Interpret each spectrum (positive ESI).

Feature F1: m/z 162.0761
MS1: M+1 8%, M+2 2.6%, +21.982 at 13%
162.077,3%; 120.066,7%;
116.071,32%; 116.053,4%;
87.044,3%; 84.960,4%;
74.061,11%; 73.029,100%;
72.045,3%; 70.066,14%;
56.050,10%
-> Ion formula C6H12NO4+; adduct and structure open. Elutes at 1.9 min. CE 35.
Assigned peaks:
162.077 = precursor
120.066 = C4H10NO3+ (C2H2O lost)
116.071 = C5H10NO2+ (CH2O2 lost)
74.061 = C3H8NO+ (C3H4O3 lost)
73.029 = C3H5O2+ (C3H7NO2 lost)
70.066 = C4H8N+ (C2H4O4 lost)
56.050 = C3H6N+

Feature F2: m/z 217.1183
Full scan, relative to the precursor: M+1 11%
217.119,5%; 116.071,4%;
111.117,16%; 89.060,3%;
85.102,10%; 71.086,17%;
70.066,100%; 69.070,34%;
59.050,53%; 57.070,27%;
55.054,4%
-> Ion C9H17N2O4+, likely [M+H]+ of C9H16N2O4; structure open. Elutes at 2.2 min. CE 35.
Assigned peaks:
217.119 = precursor
116.071 = C5H10NO2+
111.117 = C8H15+
85.102 = C6H13+
71.086 = C5H11+
70.066 = C4H8N+
69.070 = C5H9+
59.050 = C3H7O+
57.070 = C4H9+
55.054 = C4H7+

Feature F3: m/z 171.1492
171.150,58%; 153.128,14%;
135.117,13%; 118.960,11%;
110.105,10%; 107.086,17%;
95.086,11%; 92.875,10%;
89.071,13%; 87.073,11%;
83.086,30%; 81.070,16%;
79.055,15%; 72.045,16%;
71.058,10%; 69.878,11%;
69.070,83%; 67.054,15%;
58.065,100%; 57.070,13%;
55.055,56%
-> Ion formula C9H19N2O+; adduct and structure open. Elutes at 2.3 min. CE 35.
Assigned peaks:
171.150 = precursor
107.086 = C8H11+ (CH8N2O lost)
95.086 = C7H11+ (C2H8N2O lost)
89.071 = C3H9N2O+ (C6H10 lost)
83.086 = C6H11+ (C3H8N2O lost)
81.070 = C6H9+ (C3H10N2O lost)
79.055 = C6H7+ (C3H12N2O lost)
72.045 = C3H6NO+ (C6H13N lost)
69.070 = C5H9+
67.054 = C5H7+
58.065 = C3H8N+
57.070 = C4H9+
55.055 = C4H7+

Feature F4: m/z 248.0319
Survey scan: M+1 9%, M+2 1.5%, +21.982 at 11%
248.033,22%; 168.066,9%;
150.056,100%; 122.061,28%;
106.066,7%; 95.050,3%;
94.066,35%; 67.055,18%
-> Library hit: Pyridoxal 5'-phosphate; C8H10NO6P; [M+H]+; Cc1ncc(COP(=O)(O)O)c(C=O)c1O. Belongs to Organoheterocyclic compounds > Pyridines and derivatives. Elutes at 2.0 min. CE 35.
Assigned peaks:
248.033 = precursor
168.066 = C8H10NO3+ (*OCc1cnc(C)c(O)c1C=O)
150.056 = C8H8NO2+ (*Cc1cnc(C)c(O)c1C=O)
122.061 = C7H8NO+
106.066 = C7H8N+
95.050 = C6H7O+
94.066 = C6H8N+
67.055 = C5H7+

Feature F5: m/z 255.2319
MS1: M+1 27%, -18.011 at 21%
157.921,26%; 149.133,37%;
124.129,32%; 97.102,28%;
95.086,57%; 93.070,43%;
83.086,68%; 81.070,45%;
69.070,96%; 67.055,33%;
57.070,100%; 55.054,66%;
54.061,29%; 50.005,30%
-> Ion formula C16H31O2+; adduct and structure open. Elutes at 2.4 min. CE 35.
Assigned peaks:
97.102 = C7H13+
95.086 = C7H11+
93.070 = C7H9+
83.086 = C6H11+
81.070 = C6H9+
69.070 = C5H9+
67.055 = C5H7+
57.070 = C4H9+
55.054 = C4H7+

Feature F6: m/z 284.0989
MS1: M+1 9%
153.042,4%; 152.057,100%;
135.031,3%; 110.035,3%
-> Ion C10H14N5O5+, likely [M+H]+ of C10H13N5O5; structure open. Class: Purine nucleosides. Elutes at 3.5 min. CE 35.
Assigned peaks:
153.042 = C5H5N4O2+
152.057 = C5H6N5O+
Ranked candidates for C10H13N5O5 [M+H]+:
0.43 Guanosine, Nc1nc2c(ncn2C2OC(CO)C(O)C2O)c(=O)[nH]1
0.57 something else

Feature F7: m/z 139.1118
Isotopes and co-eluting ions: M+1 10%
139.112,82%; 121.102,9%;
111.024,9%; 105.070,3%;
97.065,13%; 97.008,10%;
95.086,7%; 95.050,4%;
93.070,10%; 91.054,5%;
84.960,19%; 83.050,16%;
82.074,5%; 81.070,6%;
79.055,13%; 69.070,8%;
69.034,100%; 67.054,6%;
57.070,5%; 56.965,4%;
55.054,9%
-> Ion C9H15O+, likely [M+H]+ of C9H14O; structure open. Class: Organooxygen compounds. Elutes at 3.9 min. CE 35.
Assigned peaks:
139.112 = precursor
121.102 = C9H13+ (H2O lost)
97.065 = C6H9O+ (C3H6 lost)
95.086 = C7H11+ (C2H4O lost)
95.050 = C6H7O+ (C3H8 lost)
93.070 = C7H9+ (C2H6O lost)
91.054 = C7H7+ (C2H8O lost)
83.050 = C5H7O+ (C4H8 lost)
81.070 = C6H9+ (C3H6O lost)
79.055 = C6H7+ (C3H8O lost)
69.070 = C5H9+ (C4H6O lost)
69.034 = C4H5O+ (C5H10 lost)
67.054 = C5H7+ (C4H8O lost)
57.070 = C4H9+ (C5H6O lost)
55.054 = C4H7+ (C5H8O lost)
Ranked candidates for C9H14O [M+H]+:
0.49 Isophorone, CC1=CC(=O)CC(C)(C)C1
0.09 3,4,5-trimethylcyclohex-2-en-1-one, CC1=CC(=O)CC(C)C1C
0.05 3,5-dimethylcyclohept-2-en-1-one, CC1=CC(=O)CCC(C)C1
0.05 5-ethyl-3-methylcyclohex-2-en-1-one, CCC1CC(=O)C=C(C)C1
0.32 something else

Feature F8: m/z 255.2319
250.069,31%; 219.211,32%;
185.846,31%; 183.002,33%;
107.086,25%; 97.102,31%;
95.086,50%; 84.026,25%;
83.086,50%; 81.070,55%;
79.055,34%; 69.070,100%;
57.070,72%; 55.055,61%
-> Ion formula C16H31O2+; adduct and structure open. Elutes at 2.8 min. CE 35.
Assigned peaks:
219.211 = C16H27+ (2 H2O lost)
107.086 = C8H11+
97.102 = C7H13+
95.086 = C7H11+
83.086 = C6H11+
81.070 = C6H9+
79.055 = C6H7+
69.070 = C5H9+
57.070 = C4H9+
55.055 = C4H7+

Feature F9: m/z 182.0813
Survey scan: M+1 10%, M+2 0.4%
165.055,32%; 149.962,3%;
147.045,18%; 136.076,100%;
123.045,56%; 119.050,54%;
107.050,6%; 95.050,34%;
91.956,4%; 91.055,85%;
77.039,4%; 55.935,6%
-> C9H11NO3, seen as [M+H]+. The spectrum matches Tyrosine, NC(Cc1ccc(O)cc1)C(=O)O (MSI level 2). Compound class: Carboxylic acids and derivatives. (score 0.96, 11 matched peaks). Elutes at 2.6 min. CE 35.
Assigned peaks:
165.055 = C9H9O3+ (NH3 lost)
147.045 = C9H7O2+ (H2O + NH3 lost)
136.076 = C8H10NO+ (CH2O2 lost)
123.045 = C7H7O2+ (C2H5NO lost)
119.050 = C8H7O+ (CH5NO2 lost)
107.050 = C7H7O+ (C2H5NO2 lost)
95.050 = C6H7O+ (C3H5NO2 lost)
91.055 = C7H7+ (C2H5NO3 lost)

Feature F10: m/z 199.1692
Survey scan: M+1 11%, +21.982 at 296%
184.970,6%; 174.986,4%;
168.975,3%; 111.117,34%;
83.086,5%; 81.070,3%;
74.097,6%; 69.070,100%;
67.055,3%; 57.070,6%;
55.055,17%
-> Ion formula C12H23O2+; adduct and structure open. Elutes at 1.9 min. CE 35.
Assigned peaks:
111.117 = C8H15+ (C4H8O2 lost)
83.086 = C6H11+
69.070 = C5H9+
57.070 = C4H9+
55.055 = C4H7+

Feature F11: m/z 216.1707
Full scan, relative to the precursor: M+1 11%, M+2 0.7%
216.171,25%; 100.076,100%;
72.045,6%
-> Ion formula C10H22N3O2+; adduct and structure open. Elutes at 1.6 min. CE 35.
Assigned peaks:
216.171 = precursor
100.076 = C5H10NO+
72.045 = C3H6NO+

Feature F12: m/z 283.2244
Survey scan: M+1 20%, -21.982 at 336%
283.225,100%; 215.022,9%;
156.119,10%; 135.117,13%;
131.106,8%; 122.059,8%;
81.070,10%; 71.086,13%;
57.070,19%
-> Ion C15H32NaO3+, likely [M+Na]+ of C15H32O3; structure open. Class: Organooxygen compounds. Another ion of the same compound would help confirm this. Elutes at 2.7 min. CE 35.
Assigned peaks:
283.225 = precursor
135.117 = C10H15+
81.070 = C6H9+
71.086 = C5H11+
57.070 = C4H9+

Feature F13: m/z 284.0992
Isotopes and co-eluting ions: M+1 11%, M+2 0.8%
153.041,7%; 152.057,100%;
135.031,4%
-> Ion C10H14N5O5+, likely [M+H]+ of C10H13N5O5; structure open. Class: Purine nucleosides. Elutes at 3.9 min. CE 35.
Assigned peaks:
153.041 = C5H5N4O2+
152.057 = C5H6N5O+
Ranked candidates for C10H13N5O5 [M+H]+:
0.43 Guanosine, Nc1nc2c(ncn2C2OC(CO)C(O)C2O)c(=O)[nH]1
0.57 something else

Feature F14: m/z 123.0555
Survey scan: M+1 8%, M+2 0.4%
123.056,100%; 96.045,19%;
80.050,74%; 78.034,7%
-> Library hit: Nicotinamide; C6H6N2O; [M+H]+; NC(=O)c1cccnc1. Alternative with the same formula: Isonicotinamide (NC(=O)c1ccncc1). Compound class: Pyridines and derivatives. Elutes at 1.5 min. CE 35.
Assigned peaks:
123.056 = precursor
96.045 = C5H6NO+ (HCN lost)
80.050 = C5H6N+ (HNCO lost)
78.034 = C5H4N+ (CH3NO lost)

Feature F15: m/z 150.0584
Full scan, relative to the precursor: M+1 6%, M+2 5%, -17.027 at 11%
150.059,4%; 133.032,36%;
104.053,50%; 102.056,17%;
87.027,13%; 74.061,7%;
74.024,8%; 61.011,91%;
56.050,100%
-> [M+H]+ of Methionine (C5H11NO2S); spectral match. CSCCC(N)C(=O)O. Class: Organic acids and derivatives / Carboxylic acids and derivatives. Elutes at 1.4 min. CE 35.
Assigned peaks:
150.059 = precursor
133.032 = C5H9O2S+ (NH3 lost)
104.053 = C4H10NS+ (CH2O2 lost)
102.056 = C4H8NO2+ (CH4S lost)
87.027 = C4H7S+ (CH5NO2 lost)
74.061 = C3H8NO+ (C2H4OS lost)
74.024 = C2H4NO2+ (C3H8S lost)
61.011 = C2H5S+ (C3H7NO2 lost)
56.050 = C3H6N+ (C2H6O2S lost)

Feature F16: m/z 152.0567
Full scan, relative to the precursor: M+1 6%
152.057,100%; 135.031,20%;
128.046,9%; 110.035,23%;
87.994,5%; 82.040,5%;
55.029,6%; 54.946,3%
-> Ion formula C5H6N5O+; adduct and structure open. Class: Imidazopyrimidines. Elutes at 3.9 min. CE 35.
Assigned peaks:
152.057 = precursor
135.031 = C5H3N4O+ (NH3 lost)
110.035 = C4H4N3O+ (CH2N2 lost)
82.040 = C3H4N3+ (C2H2N2O lost)
55.029 = C2H3N2+ (C3H3N3O lost)

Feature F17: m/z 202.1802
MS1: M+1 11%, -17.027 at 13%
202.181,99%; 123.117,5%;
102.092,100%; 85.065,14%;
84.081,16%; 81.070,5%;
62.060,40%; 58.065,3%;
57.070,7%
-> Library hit: 4-Hydroxy-1-(2-hydroxyethyl)-2,2,6,6-tetramethylpiperidine; C11H23NO2; [M+H]+; CC1(C)CC(O)CC(C)(C)N1CCO. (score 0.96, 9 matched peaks). Elutes at 2.2 min. CE 35.
Assigned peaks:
202.181 = precursor
123.117 = C9H15+ (C2H9NO2 lost)
102.092 = C5H12NO+
85.065 = C5H9O+
84.081 = C5H10N+ tetrahydropyridinium (piperidine type)
81.070 = C6H9+
62.060 = C2H8NO+
58.065 = C3H8N+
57.070 = C4H9+

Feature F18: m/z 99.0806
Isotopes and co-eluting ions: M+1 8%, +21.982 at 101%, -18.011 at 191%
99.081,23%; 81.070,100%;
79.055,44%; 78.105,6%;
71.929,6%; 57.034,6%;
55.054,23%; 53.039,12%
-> Ion C6H11O+, likely [M+H]+ of C6H10O; structure open. Elutes at 2.2 min. CE 35.
Assigned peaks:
99.081 = precursor
81.070 = C6H9+ (H2O lost)
57.034 = C3H5O+ (C3H6 lost)
55.054 = C4H7+ (C2H4O lost)
53.039 = C4H5+ (C2H6O lost)
Ranked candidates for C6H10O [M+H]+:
0.21 Cyclohexanone, O=C1CCCCC1
0.08 3-methylcyclopentanone, CC1CCC(=O)C1
0.07 4-hexen-3-one, CC=CC(=O)CC
0.64 something else

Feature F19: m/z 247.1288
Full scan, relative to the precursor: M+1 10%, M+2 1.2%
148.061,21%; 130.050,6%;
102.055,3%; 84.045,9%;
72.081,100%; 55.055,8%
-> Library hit: Val-Glu; C10H18N2O5; [M+H]+; CC(C)C(N)C(=O)NC(CCC(=O)O)C(=O)O. Belongs to Carboxylic acids and derivatives. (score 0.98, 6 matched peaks). Elutes at 3.9 min. CE 35.
Assigned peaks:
148.061 = C5H10NO4+ (*NC(CCC(=O)O)C(=O)O)
130.050 = C5H8NO3+
102.055 = C4H8NO2+
84.045 = C4H6NO+
72.081 = C4H10N+ valine immonium
55.055 = C4H7+

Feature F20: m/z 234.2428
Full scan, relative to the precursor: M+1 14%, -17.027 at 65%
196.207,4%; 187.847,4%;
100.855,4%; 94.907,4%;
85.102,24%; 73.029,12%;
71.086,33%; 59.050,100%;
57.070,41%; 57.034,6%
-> Ion C13H32NO2+, likely [M+NH4]+ of C13H28O2; structure open. Class: Organooxygen compounds. Elutes at 1.9 min. CE 35.
Assigned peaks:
85.102 = C6H13+
71.086 = C5H11+
59.050 = C3H7O+
57.070 = C4H9+
57.034 = C3H5O+

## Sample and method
Species: Vibrio cholerae
Mass spectrometer: Thermo Fusion Orbitrap
Run details: strain: N16961 background; method: rp pos; material: bacterial cells; sample source: Bacterial origin; factor: mutanat
Data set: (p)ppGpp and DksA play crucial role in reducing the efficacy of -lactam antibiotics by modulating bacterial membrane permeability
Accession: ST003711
